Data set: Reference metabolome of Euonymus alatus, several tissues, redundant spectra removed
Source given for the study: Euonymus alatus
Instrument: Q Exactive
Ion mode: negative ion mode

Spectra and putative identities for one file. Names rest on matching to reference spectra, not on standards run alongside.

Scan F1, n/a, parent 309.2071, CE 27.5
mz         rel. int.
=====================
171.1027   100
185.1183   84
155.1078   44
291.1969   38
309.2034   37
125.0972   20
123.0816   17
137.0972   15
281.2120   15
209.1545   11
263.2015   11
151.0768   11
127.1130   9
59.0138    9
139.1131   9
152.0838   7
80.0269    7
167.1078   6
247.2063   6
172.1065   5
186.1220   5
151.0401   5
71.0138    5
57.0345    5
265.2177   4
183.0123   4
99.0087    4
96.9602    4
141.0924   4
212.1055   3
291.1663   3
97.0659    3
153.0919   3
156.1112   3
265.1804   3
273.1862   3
The ion is C18H29O4-. (p = 1.00).
Fragment ions: 57.0345: C3H5O- | 59.0138: C2H3O2- | 71.0138: C3H3O2- | 123.0816: C8H11O- | 125.0972: C8H13O- | 127.1130: C8H15O- | 137.0972: C9H13O- | 139.1131: C9H15O- | 151.0401: C8H7O3- | 151.0768: C9H11O2- | 155.1078: C9H15O2- | 167.1078: C10H15O2- | 171.1027: C9H15O3- | 185.1183: C10H17O3- | 209.1545: C13H21O2- | 263.2015: C17H27O2- (CH2O2 lost) | 265.2177: C17H29O2- (CO2 lost) | 281.2120: C17H29O3- (CO lost) | 291.1969: C18H27O3- (H2O lost)

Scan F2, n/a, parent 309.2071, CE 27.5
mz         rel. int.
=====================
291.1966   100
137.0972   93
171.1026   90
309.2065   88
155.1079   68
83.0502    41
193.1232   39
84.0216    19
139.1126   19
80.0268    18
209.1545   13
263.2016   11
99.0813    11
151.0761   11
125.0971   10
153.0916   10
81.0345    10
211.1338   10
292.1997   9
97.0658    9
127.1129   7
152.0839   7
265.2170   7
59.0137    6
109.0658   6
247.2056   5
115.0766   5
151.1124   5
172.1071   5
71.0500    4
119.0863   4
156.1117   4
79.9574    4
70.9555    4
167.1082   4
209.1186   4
The ion is C18H29O4-. (p = 1.00).
Fragment ions: 59.0137: C2H3O2- | 71.0500: C4H7O- | 80.0268: C5H4O-• | 81.0345: C5H5O- | 83.0502: C5H7O- | 97.0658: C6H9O- | 99.0813: C6H11O- | 109.0658: C7H9O- | 115.0766: C6H11O2- | 119.0863: C9H11- | 125.0971: C8H13O- | 127.1129: C8H15O- | 137.0972: C9H13O- | 139.1126: C9H15O- | 151.0761: C9H11O2- | 151.1124: C10H15O- | 153.0916: C9H13O2- | 155.1079: C9H15O2- | 171.1026: C9H15O3- | 193.1232: C12H17O2- | 209.1545: C13H21O2- | 211.1338: C12H19O3- (C6H10O lost) | 263.2016: C17H27O2- (CH2O2 lost) | 291.1966: C18H27O3- (H2O lost) | 309.2065: C18H29O4- precursor

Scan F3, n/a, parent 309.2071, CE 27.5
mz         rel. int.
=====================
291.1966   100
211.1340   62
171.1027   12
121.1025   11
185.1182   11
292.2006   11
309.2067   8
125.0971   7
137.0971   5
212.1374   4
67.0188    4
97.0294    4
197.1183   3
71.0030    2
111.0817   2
The ion is C18H29O4-. Likely class: Fatty Acyls. (p = 1.00).
Fragment ions: 121.1025: C9H13- | 125.0971: C8H13O- | 137.0971: C9H13O- | 171.1027: C9H15O3- | 185.1182: C10H17O3- | 211.1340: C12H19O3- (C6H10O lost) | 291.1966: C18H27O3- (H2O lost) | 309.2067: C18H29O4- precursor

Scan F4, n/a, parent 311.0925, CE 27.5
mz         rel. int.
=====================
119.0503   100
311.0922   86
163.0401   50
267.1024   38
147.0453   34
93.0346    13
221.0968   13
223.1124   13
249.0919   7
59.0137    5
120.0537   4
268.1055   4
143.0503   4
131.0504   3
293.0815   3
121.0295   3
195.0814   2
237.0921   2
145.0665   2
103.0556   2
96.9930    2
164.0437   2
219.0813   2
The ion is C18H15O5-. (p = 1.00).
Fragment ions: 59.0137: C2H3O2- | 93.0346: C6H5O- | 119.0503: C8H7O- | 147.0453: C9H7O2- | 163.0401: C9H7O3- | 267.1024: C17H15O3- (CO2 lost) | 311.0922: C18H15O5- precursor

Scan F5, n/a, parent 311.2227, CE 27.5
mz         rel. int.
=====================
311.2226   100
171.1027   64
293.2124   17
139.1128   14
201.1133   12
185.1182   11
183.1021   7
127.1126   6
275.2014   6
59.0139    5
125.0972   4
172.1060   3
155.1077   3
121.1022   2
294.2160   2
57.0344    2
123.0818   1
The ion is C18H31O4-. (p = 1.00).
Fragment ions: 59.0139: C2H3O2- | 125.0972: C8H13O- | 127.1126: C8H15O- | 139.1128: C9H15O- | 155.1077: C9H15O2- | 171.1027: C9H15O3- | 185.1182: C10H17O3- | 201.1133: C10H17O4- | 293.2124: C18H29O3- (H2O lost) | 311.2226: C18H31O4- precursor

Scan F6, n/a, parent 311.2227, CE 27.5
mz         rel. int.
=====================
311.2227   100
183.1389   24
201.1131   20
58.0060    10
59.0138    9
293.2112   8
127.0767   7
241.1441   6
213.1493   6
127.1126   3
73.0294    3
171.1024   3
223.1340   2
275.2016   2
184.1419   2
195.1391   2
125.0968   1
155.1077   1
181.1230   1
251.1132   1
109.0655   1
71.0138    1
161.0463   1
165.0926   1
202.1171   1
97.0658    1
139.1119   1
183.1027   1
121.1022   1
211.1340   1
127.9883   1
The ion is C18H31O4-. Likely class: Fatty Acyls. (p = 1.00).
Fragment ions: 59.0138: C2H3O2- | 71.0138: C3H3O2- | 73.0294: C3H5O2- | 109.0655: C7H9O- | 125.0968: C8H13O- | 127.0767: C7H11O2- | 127.1126: C8H15O- | 155.1077: C9H15O2- | 171.1024: C9H15O3- | 181.1230: C11H17O2- | 183.1389: C11H19O2- | 195.1391: C12H19O2- | 201.1131: C10H17O4- | 213.1493: C12H21O3- (C6H10O lost) | 223.1340: C13H19O3- (C5H12O lost) | 275.2016: C18H27O2- (2 H2O lost) | 311.2227: C18H31O4- precursor

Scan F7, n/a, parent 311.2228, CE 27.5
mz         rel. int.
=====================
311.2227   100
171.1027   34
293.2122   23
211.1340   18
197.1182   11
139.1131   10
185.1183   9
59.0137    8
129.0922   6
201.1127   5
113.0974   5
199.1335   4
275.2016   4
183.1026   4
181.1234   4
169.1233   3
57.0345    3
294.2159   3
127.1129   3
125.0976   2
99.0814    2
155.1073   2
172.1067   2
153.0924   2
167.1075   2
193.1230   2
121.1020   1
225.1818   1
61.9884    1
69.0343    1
The ion is C18H31O4-. (p = 1.00).
Fragment ions: 57.0345: C3H5O- | 59.0137: C2H3O2- | 99.0814: C6H11O- | 113.0974: C7H13O- | 121.1020: C9H13- | 125.0976: C8H13O- | 127.1129: C8H15O- | 129.0922: C7H13O2- | 139.1131: C9H15O- | 153.0924: C9H13O2- | 155.1073: C9H15O2- | 167.1075: C10H15O2- | 169.1233: C10H17O2- | 171.1027: C9H15O3- | 181.1234: C11H17O2- | 183.1026: C10H15O3- | 185.1183: C10H17O3- | 193.1230: C12H17O2- | 197.1182: C11H17O3- | 211.1340: C12H19O3- | 275.2016: C18H27O2- (2 H2O lost) | 293.2122: C18H29O3- (H2O lost) | 311.2227: C18H31O4- precursor

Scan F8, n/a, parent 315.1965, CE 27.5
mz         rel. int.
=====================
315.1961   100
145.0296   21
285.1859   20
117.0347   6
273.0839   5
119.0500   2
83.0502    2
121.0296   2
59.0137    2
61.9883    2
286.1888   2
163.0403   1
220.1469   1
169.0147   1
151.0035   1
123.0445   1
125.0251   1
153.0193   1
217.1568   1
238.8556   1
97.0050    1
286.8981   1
C20H27O3-; most likely C20H28O3 as [M-H]-. No structure assigned. (p = 0.92).
Fragment ions: 59.0137: C2H3O2- | 83.0502: C5H7O- | 117.0347: C8H5O- | 119.0500: C8H7O- | 121.0296: C7H5O2- | 123.0445: C7H7O2- | 125.0251: C6H5O3- | 145.0296: C9H5O2- | 163.0403: C9H7O3- | 285.1859: C19H25O2- (CH2O lost) | 315.1961: C20H27O3- precursor

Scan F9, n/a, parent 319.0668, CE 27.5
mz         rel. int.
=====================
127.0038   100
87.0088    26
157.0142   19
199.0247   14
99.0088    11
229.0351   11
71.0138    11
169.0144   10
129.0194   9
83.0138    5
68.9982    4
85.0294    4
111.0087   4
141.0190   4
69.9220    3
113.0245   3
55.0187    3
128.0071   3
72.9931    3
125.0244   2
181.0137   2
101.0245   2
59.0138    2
C12H15O10-; most likely C12H16O10 as [M-H]-. No structure assigned. (p = 0.96).
Fragment ions: 68.9982: C3HO2- | 71.0138: C3H3O2- | 83.0138: C4H3O2- | 85.0294: C4H5O2- | 87.0088: C3H3O3- | 99.0088: C4H3O3- | 127.0038: C5H3O4- | 129.0194: C5H5O4- | 157.0142: C6H5O5- | 169.0144: C7H5O5- | 199.0247: C8H7O6- | 229.0351: C9H9O7- (C3H6O3 lost)

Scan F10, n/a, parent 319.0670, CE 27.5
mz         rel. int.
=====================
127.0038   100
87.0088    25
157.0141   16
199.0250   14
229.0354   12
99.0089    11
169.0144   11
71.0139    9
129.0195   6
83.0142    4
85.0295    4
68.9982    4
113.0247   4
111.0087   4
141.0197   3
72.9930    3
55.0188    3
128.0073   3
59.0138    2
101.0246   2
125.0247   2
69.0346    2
C12H15O10-; most likely C12H16O10 as [M-H]-. No structure assigned. (p = 0.96).
Fragment ions: 71.0139: C3H3O2- | 83.0142: C4H3O2- | 85.0295: C4H5O2- | 87.0088: C3H3O3- | 99.0089: C4H3O3- | 127.0038: C5H3O4- | 129.0195: C5H5O4- | 157.0141: C6H5O5- | 169.0144: C7H5O5- | 199.0250: C8H7O6- | 229.0354: C9H9O7- (C3H6O3 lost)

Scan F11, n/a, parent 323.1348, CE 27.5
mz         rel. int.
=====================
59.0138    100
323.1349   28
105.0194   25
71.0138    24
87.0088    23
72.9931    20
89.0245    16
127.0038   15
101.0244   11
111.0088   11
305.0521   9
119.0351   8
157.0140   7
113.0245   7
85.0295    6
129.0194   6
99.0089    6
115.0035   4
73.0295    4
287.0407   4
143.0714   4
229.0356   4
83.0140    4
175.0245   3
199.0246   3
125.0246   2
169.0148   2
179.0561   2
C13H23O9-; most likely C13H24O9 as [M-H]-. No structure assigned. (p = 0.98).
Fragment ions: 59.0138: C2H3O2- | 71.0138: C3H3O2- | 72.9931: C2HO3- | 73.0295: C3H5O2- | 85.0295: C4H5O2- | 87.0088: C3H3O3- | 89.0245: C3H5O3- | 99.0089: C4H3O3- | 101.0244: C4H5O3- | 105.0194: C3H5O4- | 111.0088: C5H3O3- | 113.0245: C5H5O3- | 115.0035: C4H3O4- | 119.0351: C4H7O4- | 127.0038: C5H3O4- | 129.0194: C5H5O4- | 143.0714: C7H11O3- | 157.0140: C6H5O5- | 323.1349: C13H23O9- precursor

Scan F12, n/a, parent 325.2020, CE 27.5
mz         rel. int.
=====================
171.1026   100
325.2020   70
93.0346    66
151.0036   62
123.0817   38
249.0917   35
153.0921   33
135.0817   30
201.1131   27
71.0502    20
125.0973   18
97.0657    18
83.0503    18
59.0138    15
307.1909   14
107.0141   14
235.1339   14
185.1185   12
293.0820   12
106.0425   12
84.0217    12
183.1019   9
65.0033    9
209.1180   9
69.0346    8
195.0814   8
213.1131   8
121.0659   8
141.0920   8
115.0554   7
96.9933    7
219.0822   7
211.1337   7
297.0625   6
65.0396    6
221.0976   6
The ion is C18H29O5-. (p = 1.00).
Fragment ions: 59.0138: C2H3O2- | 65.0033: C4HO- | 65.0396: C5H5- | 69.0346: C4H5O- | 71.0502: C4H7O- | 83.0503: C5H7O- | 93.0346: C6H5O- | 96.9933: C4HO3- | 97.0657: C6H9O- | 106.0425: C7H6O-• | 115.0554: C9H7- | 121.0659: C8H9O- | 123.0817: C8H11O- | 125.0973: C8H13O- | 135.0817: C9H11O- | 141.0920: C8H13O2- | 153.0921: C9H13O2- | 171.1026: C9H15O3- | 185.1185: C10H17O3- | 201.1131: C10H17O4- | 209.1180: C12H17O3- | 211.1337: C12H19O3- | 213.1131: C11H17O4- | 235.1339: C14H19O3- (C4H10O2 lost) | 325.2020: C18H29O5- precursor

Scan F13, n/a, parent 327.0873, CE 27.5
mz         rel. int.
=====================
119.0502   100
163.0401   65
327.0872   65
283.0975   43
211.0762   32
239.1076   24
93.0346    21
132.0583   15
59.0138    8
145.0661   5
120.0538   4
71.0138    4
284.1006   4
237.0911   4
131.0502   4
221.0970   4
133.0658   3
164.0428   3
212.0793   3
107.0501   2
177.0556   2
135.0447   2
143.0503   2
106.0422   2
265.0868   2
The ion is C18H15O6-. (p = 1.00).
Fragment ions: 59.0138: C2H3O2- | 71.0138: C3H3O2- | 93.0346: C6H5O- | 119.0502: C8H7O- | 132.0583: C9H8O-• | 145.0661: C10H9O- | 163.0401: C9H7O3- | 211.0762: C14H11O2- | 239.1076: C16H15O2- (C2O4 lost) | 283.0975: C17H15O4- (CO2 lost) | 327.0872: C18H15O6- precursor

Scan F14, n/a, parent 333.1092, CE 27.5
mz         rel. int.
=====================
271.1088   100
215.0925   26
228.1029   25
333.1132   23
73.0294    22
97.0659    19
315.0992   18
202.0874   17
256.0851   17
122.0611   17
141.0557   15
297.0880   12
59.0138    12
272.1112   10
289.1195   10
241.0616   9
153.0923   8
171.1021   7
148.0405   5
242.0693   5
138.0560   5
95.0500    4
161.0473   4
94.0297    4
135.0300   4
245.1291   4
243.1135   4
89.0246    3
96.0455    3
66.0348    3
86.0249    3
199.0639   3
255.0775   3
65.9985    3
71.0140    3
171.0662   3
The ion is C16H17N2O6-. (p = 0.99).
Fragment ions: 59.0138: C2H3O2- | 73.0294: C3H5O2- | 95.0500: C6H7O- | 97.0659: C6H9O- | 122.0611: C7H8NO- | 138.0560: C7H8NO2- | 141.0557: C7H9O3- | 148.0405: C8H6NO2- | 153.0923: C9H13O2- | 202.0874: C12H12NO2- | 228.1029: C14H14NO2- | 256.0851: C14H12N2O3-• | 271.1088: C15H15N2O3- (CH2O3 lost) | 289.1195: C15H17N2O4- (CO2 lost) | 297.0880: C16H13N2O4- (2 H2O lost) | 315.0992: C16H15N2O5- (H2O lost) | 333.1132: C16H17N2O6- precursor

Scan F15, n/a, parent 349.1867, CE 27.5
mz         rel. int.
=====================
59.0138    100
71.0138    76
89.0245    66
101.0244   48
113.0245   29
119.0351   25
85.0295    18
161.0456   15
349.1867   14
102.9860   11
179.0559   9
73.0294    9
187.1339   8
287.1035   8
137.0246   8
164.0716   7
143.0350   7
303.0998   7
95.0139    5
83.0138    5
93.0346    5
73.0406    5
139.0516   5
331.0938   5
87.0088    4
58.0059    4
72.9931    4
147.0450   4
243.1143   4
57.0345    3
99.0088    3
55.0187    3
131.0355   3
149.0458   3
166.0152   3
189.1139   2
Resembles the [M-H]- spectrum of 2-(6-hydroxy-2,6-dimethylocta-2,7-dienoxy)-6-(hydroxymethyl)oxane-3,4,5-triol (C=CC(C)(O)CCC=C(C)COC1OC(CO)C(O)C(O)C1O, m/z 331.1762); the precursor differs by +H2O. Ion formula C16H29O8-. Suggests water added: a hydrated form, or a less dehydrated ion of the same compound. Treat the relationship as a lead only.
Fragment ions: 55.0187: C3H3O- | 57.0345: C3H5O- | 59.0138: C2H3O2- | 71.0138: C3H3O2- | 72.9931: C2HO3- | 73.0294: C3H5O2- | 83.0138: C4H3O2- | 85.0295: C4H5O2- | 87.0088: C3H3O3- | 89.0245: C3H5O3- | 95.0139: C5H3O2- | 99.0088: C4H3O3- | 101.0244: C4H5O3- | 113.0245: C5H5O3- | 119.0351: C4H7O4- | 131.0355: C5H7O4- | 143.0350: C6H7O4- | 149.0458: C5H9O5- | 161.0456: C6H9O5- | 179.0559: C6H11O6- | 187.1339: C10H19O3- | 349.1867: C16H29O8- precursor

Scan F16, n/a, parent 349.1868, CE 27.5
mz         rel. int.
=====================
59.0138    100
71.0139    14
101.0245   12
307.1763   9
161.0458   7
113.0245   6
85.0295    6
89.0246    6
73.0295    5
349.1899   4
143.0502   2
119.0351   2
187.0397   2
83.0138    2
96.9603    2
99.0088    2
The ion is C16H29O8-. Likely class: Fatty Acyls. (p = 1.00).
Fragment ions: 59.0138: C2H3O2- | 71.0139: C3H3O2- | 73.0295: C3H5O2- | 85.0295: C4H5O2- | 89.0246: C3H5O3- | 101.0245: C4H5O3- | 113.0245: C5H5O3- | 161.0458: C6H9O5- | 307.1763: C14H27O7- (C2H2O lost) | 349.1899: C16H29O8- precursor

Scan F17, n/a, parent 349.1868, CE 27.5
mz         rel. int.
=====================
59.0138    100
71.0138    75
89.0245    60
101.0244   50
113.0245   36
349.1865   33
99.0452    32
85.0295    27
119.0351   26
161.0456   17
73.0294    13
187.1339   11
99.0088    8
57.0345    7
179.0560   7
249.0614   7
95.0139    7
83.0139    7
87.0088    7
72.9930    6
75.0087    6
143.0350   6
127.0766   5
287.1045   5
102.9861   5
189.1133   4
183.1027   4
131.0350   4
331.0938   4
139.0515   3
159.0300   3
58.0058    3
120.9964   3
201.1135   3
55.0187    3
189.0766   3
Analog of 2-(6-hydroxy-2,6-dimethylocta-2,7-dienoxy)-6-(hydroxymethyl)oxane-3,4,5-triol (C=CC(C)(O)CCC=C(C)COC1OC(CO)C(O)C(O)C1O); mass difference +18.0106, +H2O. That gives C16H29O8-. Probably water added: a hydrated form, or a less dehydrated ion of the same compound; the site is not known. The link is tentative.
Fragment ions: 55.0187: C3H3O- | 57.0345: C3H5O- | 59.0138: C2H3O2- | 71.0138: C3H3O2- | 72.9930: C2HO3- | 73.0294: C3H5O2- | 75.0087: C2H3O3- | 83.0139: C4H3O2- | 85.0295: C4H5O2- | 87.0088: C3H3O3- | 89.0245: C3H5O3- | 95.0139: C5H3O2- | 99.0088: C4H3O3- | 101.0244: C4H5O3- | 113.0245: C5H5O3- | 119.0351: C4H7O4- | 131.0350: C5H7O4- | 143.0350: C6H7O4- | 159.0300: C6H7O5- | 161.0456: C6H9O5- | 179.0560: C6H11O6- | 187.1339: C10H19O3- | 349.1865: C16H29O8- precursor

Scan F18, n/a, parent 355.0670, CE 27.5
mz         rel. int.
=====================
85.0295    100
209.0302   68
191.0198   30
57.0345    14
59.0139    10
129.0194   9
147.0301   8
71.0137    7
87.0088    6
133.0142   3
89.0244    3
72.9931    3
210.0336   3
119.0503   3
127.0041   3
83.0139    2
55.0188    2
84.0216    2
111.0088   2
Formula C15H16O10, ion [M-H]-. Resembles Coumaroyl + C6H9O8 (C(=O)(O)C(OC(=O)C=Cc1ccc(O)cc1)C(O)C(O)C(O)C(=O)O) but not peak for peak; possibly an isomer. Class: Organic oxygen compounds / Organooxygen compounds.
Fragment ions: 59.0139: C2H3O2- | 71.0137: C3H3O2- | 85.0295: C4H5O2- | 87.0088: C3H3O3- | 89.0244: C3H5O3- | 111.0088: C5H3O3- | 147.0301: C5H7O5- | 191.0198: C6H7O7- | 209.0302: C6H9O8-
